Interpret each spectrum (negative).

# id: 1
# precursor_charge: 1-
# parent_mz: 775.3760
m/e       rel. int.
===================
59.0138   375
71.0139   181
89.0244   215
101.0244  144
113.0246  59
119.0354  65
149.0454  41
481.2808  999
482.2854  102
C37H59O17-; most likely C37H60O17 as [M-H]-. No structure assigned. Energy setting: 27.5.
Annotated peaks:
m/z 59.0138 C2H3O2-
m/z 71.0139 C3H3O2-
m/z 89.0244 C3H5O3-
m/z 101.0244 C4H5O3-
m/z 113.0246 C5H5O3-
m/z 119.0354 C4H7O4-
m/z 149.0454 C5H9O5-
m/z 481.2808 C26H41O8-

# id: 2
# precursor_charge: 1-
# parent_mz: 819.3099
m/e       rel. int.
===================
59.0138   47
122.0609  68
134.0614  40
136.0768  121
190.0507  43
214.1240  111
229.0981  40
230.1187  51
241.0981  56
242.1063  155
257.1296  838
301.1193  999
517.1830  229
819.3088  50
The ion is C41H47N4O14-. Energy setting: 27.5.
Annotated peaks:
m/z 59.0138 C2H3O2-
m/z 122.0609 C7H8NO-
m/z 134.0614 C8H8NO-
m/z 136.0768 C8H10NO-
m/z 190.0507 C10H8NO3-
m/z 214.1240 C14H16NO-
m/z 229.0981 C13H13N2O2-
m/z 230.1187 C14H16NO2-
m/z 241.0981 C14H13N2O2-
m/z 242.1063 C14H14N2O2-•
m/z 257.1296 C15H17N2O2-
m/z 301.1193 C16H17N2O4-
m/z 517.1830 C25H29N2O10-
m/z 819.3088 C41H47N4O14- (precursor)

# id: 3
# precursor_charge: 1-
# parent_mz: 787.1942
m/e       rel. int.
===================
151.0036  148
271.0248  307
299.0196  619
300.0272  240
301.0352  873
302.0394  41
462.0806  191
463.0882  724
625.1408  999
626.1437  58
[M-H]- of C33H40O22: O=c1c(OC2OC(CO)C(O)C(O)C2O)c(-c2ccc(O)c(O)c2)oc2cc(OC3OC(COC4OC(CO)C(O)C(O)C4O)C(O)C(O)C3O)cc(O)c12, or an isomer much like it. Energy setting: 27.5.
Structure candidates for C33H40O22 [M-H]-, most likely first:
O=c1c(OC2OC(CO)C(O)C(O)C2OC2OC(CO)C(O)C(O)C2O)c(-c2ccc(O)c(O)c2)oc2cc(OC3OC(CO)C(O)C(O)C3O)cc(O)c12 (20%)
O=c1c(OC2OC(COC3OC(CO)C(O)C(O)C3O)C(O)C(O)C2O)c(-c2ccc(O)c(O)c2)oc2cc(OC3OC(CO)C(O)C(O)C3O)cc(O)c12 (18%)
O=c1c(OC2OC(CO)C(OC3OC(CO)C(O)C(O)C3O)C(O)C2O)c(-c2ccc(O)c(O)c2)oc2cc(OC3OC(CO)C(O)C(O)C3O)cc(O)c12 (9%)
O=c1c(OC2OC(CO)C(O)C(O)C2O)c(-c2ccc(O)c(O)c2)oc2cc(OC3OC(COC4OC(CO)C(O)C(O)C4O)C(O)C(O)C3O)cc(O)c12 (4%)
O=c1c(OC2OC(CO)C(O)C(O)C2O)c(-c2ccc(O)c(O)c2)oc2cc(OC3OC(CO)C(OC4OC(CO)C(O)C(O)C4O)C(O)C3O)cc(O)c12 (3%)
not listed (46%)
Annotated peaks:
m/z 300.0272 C15H8O7-•
m/z 301.0352 C15H9O7-
m/z 462.0806 C21H18O12-•
m/z 463.0882 C21H19O12-
m/z 625.1408 C27H29O17-

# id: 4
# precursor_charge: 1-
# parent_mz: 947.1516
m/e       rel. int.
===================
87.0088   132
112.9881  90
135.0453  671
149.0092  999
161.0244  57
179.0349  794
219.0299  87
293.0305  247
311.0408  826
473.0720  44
The ion is C44H35O24-. Energy setting: 27.5.
Structure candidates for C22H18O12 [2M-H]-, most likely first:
Chicoric acid, O=C(C=Cc1ccc(O)c(O)c1)OC(C(=O)O)C(OC(=O)C=Cc1ccc(O)c(O)c1)C(=O)O (30%)
O=COC(OC(=O)C=Cc1ccc(O)c(O)c1)C(OC(=O)C=Cc1ccc(O)c(O)c1)C(=O)O (5%)
O=C(C=Cc1ccc(O)c(O)c1)OC(C(=O)O)C(O)(C(=O)O)C(=O)C=Cc1ccc(O)c(O)c1 (4%)
not listed (61%)
Annotated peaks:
m/z 87.0088 C3H3O3-
m/z 112.9881 C4HO4-
m/z 135.0453 C8H7O2-
m/z 149.0092 C4H5O6-
m/z 161.0244 C9H5O3-
m/z 179.0349 C9H7O4-
m/z 219.0299 C11H7O5-
m/z 293.0305 C13H9O8-
m/z 311.0408 C13H11O9-
m/z 473.0720 C22H17O12-

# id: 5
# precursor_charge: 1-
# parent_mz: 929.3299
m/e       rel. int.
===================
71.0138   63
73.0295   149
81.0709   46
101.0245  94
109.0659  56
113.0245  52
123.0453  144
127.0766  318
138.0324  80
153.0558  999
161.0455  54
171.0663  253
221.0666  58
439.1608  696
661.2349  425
[M-H]- of Gymnoside III (C42H58O23); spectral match. CC(=O)OCC1OC(OC(CC(=O)OCc2ccc(OC3OC(CO)C(O)C(O)C3O)cc2)(CC(C)C)C(=O)OCc2ccc(OC3OC(CO)C(O)C(O)C3O)cc2)C(O)C(O)C1O No standard was run, so an isomer is possible. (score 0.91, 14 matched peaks). Energy setting: 27.5.
Annotated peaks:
m/z 71.0138 C3H3O2-
m/z 73.0295 C3H5O2-
m/z 81.0709 C6H9-
m/z 101.0245 C4H5O3-
m/z 109.0659 C7H9O-
m/z 123.0453 C7H7O2-
m/z 127.0766 C7H11O2-
m/z 153.0558 C8H9O3-
m/z 161.0455 C6H9O5-
m/z 171.0663 C8H11O4-
m/z 221.0666 C8H13O7-
m/z 439.1608 C21H27O10-
m/z 661.2349 C29H41O17-

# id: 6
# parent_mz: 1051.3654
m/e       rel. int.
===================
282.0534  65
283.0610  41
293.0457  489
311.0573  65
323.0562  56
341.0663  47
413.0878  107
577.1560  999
Not annotated. Energy setting: 27.5.

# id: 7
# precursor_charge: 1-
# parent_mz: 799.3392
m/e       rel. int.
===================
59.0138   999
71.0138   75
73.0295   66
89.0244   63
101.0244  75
The ion is C38H55O18-. Energy setting: 27.5.
Annotated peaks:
m/z 59.0138 C2H3O2-
m/z 71.0138 C3H3O2-
m/z 73.0295 C3H5O2-
m/z 89.0244 C3H5O3-
m/z 101.0244 C4H5O3-

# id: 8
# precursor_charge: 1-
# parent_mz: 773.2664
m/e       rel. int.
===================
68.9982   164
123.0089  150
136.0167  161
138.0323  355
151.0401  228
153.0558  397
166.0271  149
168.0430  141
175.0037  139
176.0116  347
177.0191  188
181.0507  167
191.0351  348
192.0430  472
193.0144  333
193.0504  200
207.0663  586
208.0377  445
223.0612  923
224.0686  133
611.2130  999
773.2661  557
C38H45O17-; most likely C38H46O17 as [M-H]-. No structure assigned. Energy setting: 27.5.
Structure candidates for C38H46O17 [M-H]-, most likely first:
COc1cc(C2OCC3C(c4cc(OC)c(OC(CO)C(=O)c5cc(OC)c(O)c(OC)c5)c(OC)c4)OCC23)ccc1OC1OC(CO)C(O)C(O)C1O (in silico) (19%)
not listed (81%)
Annotated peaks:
m/z 68.9982 C3HO2-
m/z 136.0167 C7H4O3-•
m/z 138.0323 C7H6O3-•
m/z 151.0401 C8H7O3-
m/z 153.0558 C8H9O3-
m/z 166.0271 C8H6O4-•
m/z 168.0430 C8H8O4-•
m/z 177.0191 C9H5O4-
m/z 181.0507 C9H9O4-
m/z 191.0351 C10H7O4-
m/z 192.0430 C10H8O4-•
m/z 193.0144 C9H5O5-
m/z 193.0504 C10H9O4-
m/z 207.0663 C11H11O4-
m/z 208.0377 C10H8O5-•
m/z 223.0612 C11H11O5-
m/z 224.0686 C11H12O5-•
m/z 611.2130 C32H35O12-
m/z 773.2661 C38H45O17- (precursor)

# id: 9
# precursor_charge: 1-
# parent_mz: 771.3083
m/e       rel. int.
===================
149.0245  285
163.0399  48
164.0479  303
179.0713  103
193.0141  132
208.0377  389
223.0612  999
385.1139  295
The ion is C36H51O18-. Energy setting: 27.5.
Annotated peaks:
m/z 149.0245 C8H5O3-
m/z 163.0399 C9H7O3-
m/z 164.0479 C9H8O3-•
m/z 179.0713 C10H11O3-
m/z 193.0141 C9H5O5-
m/z 208.0377 C10H8O5-•
m/z 223.0612 C11H11O5-
m/z 385.1139 C17H21O10-

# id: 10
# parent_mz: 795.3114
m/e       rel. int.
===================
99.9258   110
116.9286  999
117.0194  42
No confident match or formula. Energy setting: 27.5.

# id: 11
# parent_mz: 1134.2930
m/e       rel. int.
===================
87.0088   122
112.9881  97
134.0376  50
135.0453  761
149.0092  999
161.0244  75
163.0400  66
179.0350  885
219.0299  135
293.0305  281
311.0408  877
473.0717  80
Not annotated. Energy setting: 27.5.

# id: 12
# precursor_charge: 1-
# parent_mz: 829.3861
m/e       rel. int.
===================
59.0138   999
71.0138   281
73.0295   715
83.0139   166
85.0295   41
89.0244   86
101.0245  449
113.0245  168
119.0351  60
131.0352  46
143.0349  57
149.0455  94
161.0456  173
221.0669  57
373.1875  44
C40H61O18-; most likely C39H60O16 as [M+HCOO]-. No structure assigned. Energy setting: 27.5.
Annotated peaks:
m/z 59.0138 C2H3O2-
m/z 71.0138 C3H3O2-
m/z 73.0295 C3H5O2-
m/z 83.0139 C4H3O2-
m/z 85.0295 C4H5O2-
m/z 89.0244 C3H5O3-
m/z 101.0245 C4H5O3-
m/z 113.0245 C5H5O3-
m/z 119.0351 C4H7O4-
m/z 131.0352 C5H7O4-
m/z 143.0349 C6H7O4-
m/z 149.0455 C5H9O5-
m/z 161.0456 C6H9O5-
m/z 221.0669 C8H13O7-
m/z 373.1875 C18H29O8-

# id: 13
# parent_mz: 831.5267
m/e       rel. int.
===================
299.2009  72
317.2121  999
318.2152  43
Not annotated. Energy setting: 27.5.

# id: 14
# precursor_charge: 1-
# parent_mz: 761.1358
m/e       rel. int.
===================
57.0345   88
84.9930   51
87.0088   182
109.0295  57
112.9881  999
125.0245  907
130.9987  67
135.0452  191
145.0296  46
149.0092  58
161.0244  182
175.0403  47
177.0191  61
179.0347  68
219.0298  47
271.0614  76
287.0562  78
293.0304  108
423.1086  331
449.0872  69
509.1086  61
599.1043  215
C37H29O18-; most likely C37H30O18 as [M-H]-. No structure assigned. Energy setting: 27.5.
Structure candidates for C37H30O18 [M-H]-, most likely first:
O=C(C=Cc1ccc(O)c(O)c1)OC(C(=O)O)C(OC(=O)C1C(c2ccc(O)c(O)c2)Oc2cc(O)cc3c2C1C(O)C(c1ccc(O)c(O)c1)O3)C(=O)O (in silico) (13%)
not listed (87%)
Annotated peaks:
m/z 57.0345 C3H5O-
m/z 84.9930 C3HO3-
m/z 87.0088 C3H3O3-
m/z 109.0295 C6H5O2-
m/z 112.9881 C4HO4-
m/z 125.0245 C6H5O3-
m/z 130.9987 C4H3O5-
m/z 135.0452 C8H7O2-
m/z 145.0296 C9H5O2-
m/z 149.0092 C4H5O6-
m/z 161.0244 C9H5O3-
m/z 175.0403 C10H7O3-
m/z 177.0191 C9H5O4-
m/z 179.0347 C9H7O4-
m/z 219.0298 C11H7O5-
m/z 271.0614 C15H11O5-
m/z 287.0562 C15H11O6-
m/z 293.0304 C13H9O8-
m/z 423.1086 C23H19O8-
m/z 449.0872 C24H17O9-
m/z 509.1086 C26H21O11-
m/z 599.1043 C28H23O15-

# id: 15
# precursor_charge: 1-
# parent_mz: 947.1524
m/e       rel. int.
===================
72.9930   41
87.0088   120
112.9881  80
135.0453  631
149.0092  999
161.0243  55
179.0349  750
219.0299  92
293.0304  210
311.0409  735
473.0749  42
The ion is C44H35O24-. Energy setting: 27.5.
Structure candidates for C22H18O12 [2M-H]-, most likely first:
Chicoric acid, O=C(C=Cc1ccc(O)c(O)c1)OC(C(=O)O)C(OC(=O)C=Cc1ccc(O)c(O)c1)C(=O)O (30%)
O=COC(OC(=O)C=Cc1ccc(O)c(O)c1)C(OC(=O)C=Cc1ccc(O)c(O)c1)C(=O)O (5%)
O=C(C=Cc1ccc(O)c(O)c1)OC(C(=O)O)C(O)(C(=O)O)C(=O)C=Cc1ccc(O)c(O)c1 (4%)
not listed (61%)
Annotated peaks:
m/z 72.9930 C2HO3-
m/z 87.0088 C3H3O3-
m/z 112.9881 C4HO4-
m/z 135.0453 C8H7O2-
m/z 149.0092 C4H5O6-
m/z 161.0243 C9H5O3-
m/z 179.0349 C9H7O4-
m/z 219.0299 C11H7O5-
m/z 293.0304 C13H9O8-
m/z 311.0409 C13H11O9-

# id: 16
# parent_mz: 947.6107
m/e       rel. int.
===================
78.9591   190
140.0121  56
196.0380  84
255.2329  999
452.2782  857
Not annotated. Energy setting: 27.5.

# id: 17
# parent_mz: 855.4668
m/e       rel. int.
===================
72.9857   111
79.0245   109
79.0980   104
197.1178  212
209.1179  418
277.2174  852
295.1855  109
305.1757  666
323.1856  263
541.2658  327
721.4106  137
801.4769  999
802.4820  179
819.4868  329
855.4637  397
Unassigned. Energy setting: 27.5.

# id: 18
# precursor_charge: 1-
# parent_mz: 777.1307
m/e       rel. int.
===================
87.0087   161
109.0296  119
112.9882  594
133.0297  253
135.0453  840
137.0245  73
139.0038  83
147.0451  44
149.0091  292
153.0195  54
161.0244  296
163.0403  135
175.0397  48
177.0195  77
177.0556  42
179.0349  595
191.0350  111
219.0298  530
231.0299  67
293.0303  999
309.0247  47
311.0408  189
The ion is C37H29O19-. Energy setting: 27.5.
Annotated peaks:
m/z 87.0087 C3H3O3-
m/z 109.0296 C6H5O2-
m/z 112.9882 C4HO4-
m/z 133.0297 C8H5O2-
m/z 135.0453 C8H7O2-
m/z 137.0245 C7H5O3-
m/z 147.0451 C9H7O2-
m/z 149.0091 C4H5O6-
m/z 153.0195 C7H5O4-
m/z 161.0244 C9H5O3-
m/z 163.0403 C9H7O3-
m/z 175.0397 C10H7O3-
m/z 177.0195 C9H5O4-
m/z 177.0556 C10H9O3-
m/z 179.0349 C9H7O4-
m/z 191.0350 C10H7O4-
m/z 219.0298 C11H7O5-
m/z 231.0299 C12H7O5-
m/z 293.0303 C13H9O8-
m/z 309.0247 C13H9O9-
m/z 311.0408 C13H11O9-

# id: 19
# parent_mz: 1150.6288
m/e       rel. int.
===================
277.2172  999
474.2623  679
Unassigned. Energy setting: 27.5.

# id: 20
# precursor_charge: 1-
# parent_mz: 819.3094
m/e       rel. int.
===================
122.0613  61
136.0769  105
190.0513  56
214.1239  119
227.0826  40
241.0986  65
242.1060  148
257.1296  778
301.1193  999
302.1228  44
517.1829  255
The ion is C41H47N4O14-. Energy setting: 27.5.
Annotated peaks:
m/z 122.0613 C7H8NO-
m/z 136.0769 C8H10NO-
m/z 190.0513 C10H8NO3-
m/z 214.1239 C14H16NO-
m/z 227.0826 C13H11N2O2-
m/z 241.0986 C14H13N2O2-
m/z 242.1060 C14H14N2O2-•
m/z 257.1296 C15H17N2O2-
m/z 301.1193 C16H17N2O4-
m/z 517.1829 C25H29N2O10-

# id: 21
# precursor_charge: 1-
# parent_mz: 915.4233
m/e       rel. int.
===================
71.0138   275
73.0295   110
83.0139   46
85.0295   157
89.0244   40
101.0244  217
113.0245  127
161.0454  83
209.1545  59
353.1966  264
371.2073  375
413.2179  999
The ion is C44H67O20-. Energy setting: 27.5.
Annotated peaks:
m/z 71.0138 C3H3O2-
m/z 73.0295 C3H5O2-
m/z 83.0139 C4H3O2-
m/z 85.0295 C4H5O2-
m/z 89.0244 C3H5O3-
m/z 101.0244 C4H5O3-
m/z 113.0245 C5H5O3-
m/z 161.0454 C6H9O5-
m/z 209.1545 C13H21O2-
m/z 353.1966 C19H29O6-
m/z 371.2073 C19H31O7-
m/z 413.2179 C21H33O8-

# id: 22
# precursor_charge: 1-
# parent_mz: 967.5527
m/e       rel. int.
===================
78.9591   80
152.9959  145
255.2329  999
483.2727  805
The ion is C44H89O18P2-. Energy setting: 27.5.
Annotated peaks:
m/z 78.9591 O3P-
m/z 152.9959 C3H6O5P-
m/z 255.2329 C16H31O2-
m/z 483.2727 C22H44O9P-

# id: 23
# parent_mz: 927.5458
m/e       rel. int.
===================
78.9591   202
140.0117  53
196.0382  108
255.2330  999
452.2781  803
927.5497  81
Unassigned. Energy setting: 27.5.

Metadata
Source given for the study: Sagittaria trifolia
MS platform: Q Exactive
Title: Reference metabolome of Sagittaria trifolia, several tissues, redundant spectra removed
